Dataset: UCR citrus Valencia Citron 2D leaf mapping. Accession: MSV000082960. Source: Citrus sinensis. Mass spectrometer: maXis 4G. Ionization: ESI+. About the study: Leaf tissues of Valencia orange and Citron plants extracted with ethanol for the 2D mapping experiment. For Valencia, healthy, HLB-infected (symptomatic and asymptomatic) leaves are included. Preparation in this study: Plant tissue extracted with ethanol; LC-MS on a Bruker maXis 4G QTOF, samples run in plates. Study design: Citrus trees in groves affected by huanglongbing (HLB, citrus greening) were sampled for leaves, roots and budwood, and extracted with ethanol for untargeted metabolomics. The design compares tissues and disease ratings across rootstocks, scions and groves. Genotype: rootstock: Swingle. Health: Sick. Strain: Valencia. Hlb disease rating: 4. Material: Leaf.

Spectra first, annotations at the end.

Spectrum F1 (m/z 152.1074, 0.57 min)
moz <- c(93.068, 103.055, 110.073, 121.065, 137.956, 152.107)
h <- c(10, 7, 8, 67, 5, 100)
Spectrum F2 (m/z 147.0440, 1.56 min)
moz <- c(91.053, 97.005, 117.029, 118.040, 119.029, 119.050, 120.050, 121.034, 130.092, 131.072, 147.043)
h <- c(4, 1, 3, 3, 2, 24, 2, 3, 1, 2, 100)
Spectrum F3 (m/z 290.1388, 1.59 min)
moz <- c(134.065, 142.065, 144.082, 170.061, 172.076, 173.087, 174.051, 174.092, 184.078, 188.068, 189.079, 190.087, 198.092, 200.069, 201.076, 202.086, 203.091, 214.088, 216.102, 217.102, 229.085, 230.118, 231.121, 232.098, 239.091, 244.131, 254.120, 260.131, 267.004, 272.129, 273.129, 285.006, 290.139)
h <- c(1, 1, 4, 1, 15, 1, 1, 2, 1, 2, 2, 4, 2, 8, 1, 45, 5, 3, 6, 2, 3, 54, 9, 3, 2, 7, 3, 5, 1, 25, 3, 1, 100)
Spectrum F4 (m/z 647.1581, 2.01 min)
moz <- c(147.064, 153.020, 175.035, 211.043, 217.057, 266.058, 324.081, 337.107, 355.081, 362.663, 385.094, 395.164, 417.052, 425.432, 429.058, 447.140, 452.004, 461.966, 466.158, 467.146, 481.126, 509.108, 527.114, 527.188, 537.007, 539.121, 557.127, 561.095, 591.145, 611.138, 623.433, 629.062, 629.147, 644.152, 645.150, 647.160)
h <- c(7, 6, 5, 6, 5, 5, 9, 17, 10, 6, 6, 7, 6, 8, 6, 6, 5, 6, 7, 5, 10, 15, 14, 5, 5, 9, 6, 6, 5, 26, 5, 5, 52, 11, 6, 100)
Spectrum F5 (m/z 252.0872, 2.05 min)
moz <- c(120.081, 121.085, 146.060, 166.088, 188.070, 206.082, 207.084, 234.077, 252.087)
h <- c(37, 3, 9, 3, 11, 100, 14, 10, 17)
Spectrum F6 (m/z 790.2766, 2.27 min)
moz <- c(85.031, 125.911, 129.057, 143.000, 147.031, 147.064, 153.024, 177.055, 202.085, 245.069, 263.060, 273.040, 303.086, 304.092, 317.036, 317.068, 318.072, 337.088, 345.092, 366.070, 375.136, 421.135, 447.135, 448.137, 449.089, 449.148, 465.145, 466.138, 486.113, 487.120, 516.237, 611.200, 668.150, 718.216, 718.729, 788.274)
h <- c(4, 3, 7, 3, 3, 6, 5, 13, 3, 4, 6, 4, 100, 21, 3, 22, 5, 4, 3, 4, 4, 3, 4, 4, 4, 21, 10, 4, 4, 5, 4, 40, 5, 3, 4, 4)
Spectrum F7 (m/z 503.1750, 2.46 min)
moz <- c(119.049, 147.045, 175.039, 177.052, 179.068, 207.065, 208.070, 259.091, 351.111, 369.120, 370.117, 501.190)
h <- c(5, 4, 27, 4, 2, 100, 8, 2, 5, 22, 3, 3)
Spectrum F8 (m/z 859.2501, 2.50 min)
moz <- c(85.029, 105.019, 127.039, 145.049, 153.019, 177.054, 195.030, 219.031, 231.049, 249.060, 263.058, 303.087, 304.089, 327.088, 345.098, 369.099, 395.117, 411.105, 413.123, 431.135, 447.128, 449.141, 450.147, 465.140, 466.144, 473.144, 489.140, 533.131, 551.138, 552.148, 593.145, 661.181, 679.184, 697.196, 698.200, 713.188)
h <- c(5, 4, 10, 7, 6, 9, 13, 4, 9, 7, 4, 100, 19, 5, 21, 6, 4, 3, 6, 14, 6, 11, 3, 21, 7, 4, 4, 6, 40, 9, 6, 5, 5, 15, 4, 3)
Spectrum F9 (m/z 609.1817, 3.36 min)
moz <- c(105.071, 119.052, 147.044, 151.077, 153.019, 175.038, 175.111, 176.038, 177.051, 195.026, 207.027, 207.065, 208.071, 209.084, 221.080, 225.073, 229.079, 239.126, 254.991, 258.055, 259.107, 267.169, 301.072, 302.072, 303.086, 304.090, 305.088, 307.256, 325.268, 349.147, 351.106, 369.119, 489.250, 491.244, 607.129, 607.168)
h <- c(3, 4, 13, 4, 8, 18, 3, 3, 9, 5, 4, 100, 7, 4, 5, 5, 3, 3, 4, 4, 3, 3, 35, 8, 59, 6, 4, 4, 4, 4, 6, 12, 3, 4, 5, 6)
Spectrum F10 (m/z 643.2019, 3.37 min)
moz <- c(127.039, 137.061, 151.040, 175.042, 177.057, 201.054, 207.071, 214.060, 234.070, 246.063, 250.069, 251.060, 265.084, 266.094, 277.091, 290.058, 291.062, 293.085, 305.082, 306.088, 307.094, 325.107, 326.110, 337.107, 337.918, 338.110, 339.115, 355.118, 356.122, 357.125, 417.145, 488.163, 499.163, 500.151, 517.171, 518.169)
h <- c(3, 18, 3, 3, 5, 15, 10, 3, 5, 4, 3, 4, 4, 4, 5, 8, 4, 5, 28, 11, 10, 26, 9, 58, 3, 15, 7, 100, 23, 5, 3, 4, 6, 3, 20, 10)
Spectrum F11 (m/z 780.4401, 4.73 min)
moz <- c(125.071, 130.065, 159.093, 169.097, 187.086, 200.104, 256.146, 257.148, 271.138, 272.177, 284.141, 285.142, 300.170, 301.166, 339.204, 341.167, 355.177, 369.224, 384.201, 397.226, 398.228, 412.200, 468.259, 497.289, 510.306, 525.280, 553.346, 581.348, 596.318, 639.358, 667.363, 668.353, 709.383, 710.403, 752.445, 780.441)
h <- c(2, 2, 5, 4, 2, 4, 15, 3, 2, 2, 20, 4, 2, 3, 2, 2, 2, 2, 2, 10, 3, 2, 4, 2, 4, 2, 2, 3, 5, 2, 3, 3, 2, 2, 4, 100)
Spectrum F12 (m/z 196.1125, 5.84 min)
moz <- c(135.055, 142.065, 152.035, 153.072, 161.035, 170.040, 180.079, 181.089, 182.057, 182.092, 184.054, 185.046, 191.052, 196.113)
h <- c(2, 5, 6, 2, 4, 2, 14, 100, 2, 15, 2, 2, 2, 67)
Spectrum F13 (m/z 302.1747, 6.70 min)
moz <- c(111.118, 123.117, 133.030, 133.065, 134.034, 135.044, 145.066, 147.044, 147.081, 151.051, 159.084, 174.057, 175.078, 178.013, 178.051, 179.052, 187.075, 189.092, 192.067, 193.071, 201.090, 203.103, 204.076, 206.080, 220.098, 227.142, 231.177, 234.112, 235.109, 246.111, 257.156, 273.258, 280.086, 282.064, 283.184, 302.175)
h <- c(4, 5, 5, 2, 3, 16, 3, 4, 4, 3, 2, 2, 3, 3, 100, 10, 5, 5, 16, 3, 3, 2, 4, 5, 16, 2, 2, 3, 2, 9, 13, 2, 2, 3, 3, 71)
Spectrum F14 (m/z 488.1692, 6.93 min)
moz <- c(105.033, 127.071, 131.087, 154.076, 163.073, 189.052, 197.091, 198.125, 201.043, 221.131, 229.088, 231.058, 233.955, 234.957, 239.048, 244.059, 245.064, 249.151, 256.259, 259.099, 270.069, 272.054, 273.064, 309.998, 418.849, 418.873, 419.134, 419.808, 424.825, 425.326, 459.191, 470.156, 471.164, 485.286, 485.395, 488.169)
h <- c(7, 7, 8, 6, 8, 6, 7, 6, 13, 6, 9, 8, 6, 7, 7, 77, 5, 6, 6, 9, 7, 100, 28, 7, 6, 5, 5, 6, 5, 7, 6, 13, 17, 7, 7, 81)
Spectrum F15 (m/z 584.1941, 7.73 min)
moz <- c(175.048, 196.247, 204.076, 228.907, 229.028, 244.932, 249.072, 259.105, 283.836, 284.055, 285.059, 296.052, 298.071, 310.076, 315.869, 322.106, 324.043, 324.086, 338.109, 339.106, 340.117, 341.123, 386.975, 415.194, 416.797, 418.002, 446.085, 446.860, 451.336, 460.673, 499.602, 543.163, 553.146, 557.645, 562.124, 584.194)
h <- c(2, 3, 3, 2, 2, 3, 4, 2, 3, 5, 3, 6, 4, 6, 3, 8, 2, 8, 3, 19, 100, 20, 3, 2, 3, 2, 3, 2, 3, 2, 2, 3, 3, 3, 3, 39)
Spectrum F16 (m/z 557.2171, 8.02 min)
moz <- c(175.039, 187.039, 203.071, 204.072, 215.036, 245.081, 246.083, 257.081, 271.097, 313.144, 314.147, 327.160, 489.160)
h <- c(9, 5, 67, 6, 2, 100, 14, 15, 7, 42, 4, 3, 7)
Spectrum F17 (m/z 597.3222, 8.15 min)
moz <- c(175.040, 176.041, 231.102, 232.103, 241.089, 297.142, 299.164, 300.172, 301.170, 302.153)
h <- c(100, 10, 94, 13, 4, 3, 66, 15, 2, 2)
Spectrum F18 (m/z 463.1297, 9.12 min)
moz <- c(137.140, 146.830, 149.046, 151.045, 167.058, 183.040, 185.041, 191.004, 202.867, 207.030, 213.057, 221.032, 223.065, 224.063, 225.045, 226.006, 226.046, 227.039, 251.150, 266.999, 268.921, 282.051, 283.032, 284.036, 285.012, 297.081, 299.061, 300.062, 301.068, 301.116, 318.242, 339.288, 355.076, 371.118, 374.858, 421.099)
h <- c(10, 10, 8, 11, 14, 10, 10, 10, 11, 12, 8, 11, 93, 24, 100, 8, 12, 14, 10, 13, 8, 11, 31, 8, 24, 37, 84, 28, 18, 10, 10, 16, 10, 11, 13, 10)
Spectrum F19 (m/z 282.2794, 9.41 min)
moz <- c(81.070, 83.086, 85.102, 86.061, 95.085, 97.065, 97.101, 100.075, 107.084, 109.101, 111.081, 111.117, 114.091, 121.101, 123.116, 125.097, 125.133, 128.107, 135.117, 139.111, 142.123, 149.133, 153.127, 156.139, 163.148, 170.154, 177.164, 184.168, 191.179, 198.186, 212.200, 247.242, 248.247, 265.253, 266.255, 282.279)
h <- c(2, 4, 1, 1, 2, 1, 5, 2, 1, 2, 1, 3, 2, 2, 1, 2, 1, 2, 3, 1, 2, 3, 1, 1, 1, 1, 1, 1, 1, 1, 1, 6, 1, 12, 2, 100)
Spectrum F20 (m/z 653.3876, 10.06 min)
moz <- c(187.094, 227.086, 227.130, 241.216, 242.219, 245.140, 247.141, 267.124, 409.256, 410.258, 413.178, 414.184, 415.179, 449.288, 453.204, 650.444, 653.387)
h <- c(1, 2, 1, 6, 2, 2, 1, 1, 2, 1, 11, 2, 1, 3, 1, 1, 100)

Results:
F1 (152.1074): Composition C9H14NO+; not identified further. (p = 1.00).
Peaks: 103.055: C8H7+; 121.065: C8H9O+; 152.107: precursor
F2 (147.0440): Composition C9H7O2+; not identified further.
Peaks: 119.050: C8H7O+; 147.043: precursor
F3 (290.1388): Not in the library, but it fragments like Dubinidine (COc1c2c(nc3ccccc13)OC(C(C)(O)CO)C2) offset by +14.0157 = +CH2. (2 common, 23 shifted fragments) That gives C16H19NO4 ([M+H]+). The link is tentative.
Peaks: 142.065: C10H8N+; 144.082: C10H10N+; 170.061: C11H8NO+; 172.076: C11H10NO+; 174.092: C11H12NO+; 190.087: C11H12NO2+; 198.092: C13H12NO+; 202.086: C12H12NO2+; 216.102: C13H14NO2+; 230.118: C14H16NO2+; 232.098: C13H14NO3+; 272.129: C16H18NO3+; 290.139: precursor
F4 (647.1581): Composition C28H32NaO16+; not identified further. (p = 0.94).
Peaks: 266.058: C16H10O4+•; 337.107: C20H17O5+; 385.094: C20H17O8+; 417.052: C12H17O16+; 539.121: C27H23O12+; 557.127: C25H26NaO13+; 629.147: C28H30NaO15+; 647.160: precursor
F5 (252.0872): Composition C12H14NO5+; not identified further.
Peaks: 120.081: C8H10N+; 146.060: C9H8NO+; 206.082: C11H12NO3+; 234.077: C12H12NO4+; 252.087: precursor
F6 (790.2766): Composition C34H48NO20+; not identified further.
Peaks: 177.055: C10H9O3+; 303.086: C16H15O6+; 317.068: C19H11NO4+•; 447.135: C15H27O15+; 465.145: C15H29O16+
F7 (503.1750): C22H31O13+; most likely C22H30O13 as [M+H]+. No structure assigned.
Peaks: 119.049: C8H7O+; 147.045: C9H7O2+; 175.039: C10H7O3+; 207.065: C11H11O4+
F8 (859.2501): C37H47O23+; most likely C37H46O23 as [M+H]+. No structure assigned. (p = 0.92).
Peaks: 85.029: C4H5O2+; 105.019: C3H5O4+; 127.039: C6H7O3+; 145.049: C6H9O4+; 153.019: C7H5O4+; 195.030: C9H7O5+; 303.087: C16H15O6+; 327.088: C18H15O6+; 345.098: C18H17O7+; 413.123: C22H21O8+; 431.135: C22H23O9+; 447.128: C22H23O10+; 465.140: C22H25O11+; 473.144: C24H25O10+; 489.140: C24H25O11+; 533.131: C25H25O13+; 661.181: C24H37O21+
F9 (609.1817): Composition C28H33O15+; not identified further. (p = 0.97).
Peaks: 147.044: C9H7O2+; 153.019: C7H5O4+; 207.065: C11H11O4+; 221.080: C12H13O4+; 301.072: C16H13O6+; 303.086: C16H15O6+; 369.119: C17H21O9+
F10 (643.2019): Composition C32H35O14+; not identified further. Likely class: 2-arylbenzofuran flavonoids. (p = 0.98).
Peaks: 201.054: C12H9O3+; 305.082: C19H13O4+; 325.107: C19H17O5+; 337.107: C20H17O5+; 355.118: C20H19O6+; 517.171: C26H29O11+
F11 (780.4401): C39H58N9O8+; most likely C39H57N9O8 as [M+H]+. No structure assigned. (p = 0.95).
Peaks: 125.071: C6H9N2O+; 130.065: C9H8N+; 159.093: C10H11N2+; 169.097: C8H13N2O2+; 200.104: C8H14N3O3+; 256.146: C15H18N3O+; 272.177: C16H22N3O+; 284.141: C16H18N3O2+; 300.170: C17H22N3O2+; 301.166: C16H21N4O2+; 341.167: C11H25N4O8+; 355.177: C19H23N4O3+; 553.346: C25H45N8O6+; 667.363: C38H47N6O5+; 668.353: C32H46N9O7+; 709.383: C39H49N8O5+; 752.445: C38H58N9O7+; 780.441: precursor
F12 (196.1125): Composition C14H14N+; not identified further. Possibly formed in the source.
Peaks: 142.065: C10H8N+; 181.089: C13H11N+•; 196.113: precursor
F13 (302.1747): C18H24NO3+; most likely C18H23NO3 as [M+H]+. No structure assigned.
Peaks: 123.117: C9H15+; 135.044: C8H7O2+; 147.044: C9H7O2+; 178.051: C9H8NO3+; 187.075: C12H11O2+; 189.092: C12H13O2+; 192.067: C10H10NO3+; 220.098: C12H14NO3+; 302.175: precursor
F14 (488.1692): Formula only (level 4): C22H23F2N7O2S, [M+H]+.
Peaks: 131.087: C7H12FO+; 163.073: C6H7N6+; 244.059: C14H11FNS+; 249.151: C13H18FN4+; 273.064: C12H13F2NO2S+•; 470.156: C22H22F2N7OS+; 471.164: C22H23F2N7OS+•; 488.169: precursor
F15 (584.1941): Composition C33H30NO9+; not identified further. (p = 0.99).
Peaks: 284.055: C15H10NO5+; 298.071: C16H12NO5+; 324.086: C18H14NO5+; 340.117: C16H20O8+•; 584.194: precursor
F16 (557.2171): C33H33O8+; most likely C33H32O8 as [M+H]+. No structure assigned. Likely class: Coumarins and derivatives. (p = 0.96).
Peaks: 175.039: C10H7O3+; 187.039: C11H7O3+; 203.071: C12H11O3+; 245.081: C14H13O4+; 257.081: C15H13O4+; 271.097: C16H15O4+; 313.144: C19H21O4+
Structure candidates for C33H32O8 [M+H]+, most likely first: C=CC(C)(C)c1c2c(c(OC3c4c(ccc5ccc(=O)oc45)OC(C)(C)C3O)c3ccc(=O)oc13)C=CC(C)(C)O2 18%; not listed 82%
F17 (597.3222): Composition C38H45O6+; not identified further.
Peaks: 175.040: C10H7O3+; 231.102: C14H15O3+; 299.164: C19H23O3+; 300.172: C19H24O3+•
F18 (463.1297): Composition C23H22F3N2O3S+; not identified further.
Peaks: 183.040: C5H9F2N2OS+; 207.030: C5H10F3O3S+; 221.032: C11H4F3N2+; 297.081: C17H15NO2S+•; 299.061: C16H13NO3S+•; 355.076: C21H14F3S+
F19 (282.2794): Composition C18H36NO+; not identified further.
Peaks: 81.070: C6H9+; 83.086: C6H11+; 85.102: C6H13+; 86.061: C4H8NO+; 95.085: C7H11+; 97.065: C6H9O+; 97.101: C7H13+; 100.075: C5H10NO+; 109.101: C8H13+; 111.081: C7H11O+; 111.117: C8H15+; 114.091: C6H12NO+; 121.101: C9H13+; 123.116: C9H15+; 125.097: C8H13O+; 125.133: C9H17+; 128.107: C7H14NO+; 135.117: C10H15+; 139.111: C9H15O+; 142.123: C8H16NO+; 149.133: C11H17+; 153.127: C10H17O+; 156.139: C9H18NO+; 170.154: C10H20NO+; 198.186: C12H24NO+; 212.200: C13H26NO+; 247.242: C18H31+; 265.253: C18H33O+; 282.279: precursor
F20 (653.3876): C33H58NaO11+; most likely C33H58O11 as [M+Na]+. No structure assigned.
Peaks: 187.094: C7H16NaO4+; 227.086: C18H11+; 241.216: C15H29O2+; 267.124: C14H19O5+; 409.256: C21H38NaO6+; 413.178: C18H30NaO9+; 449.288: C24H42NaO6+; 653.387: precursor
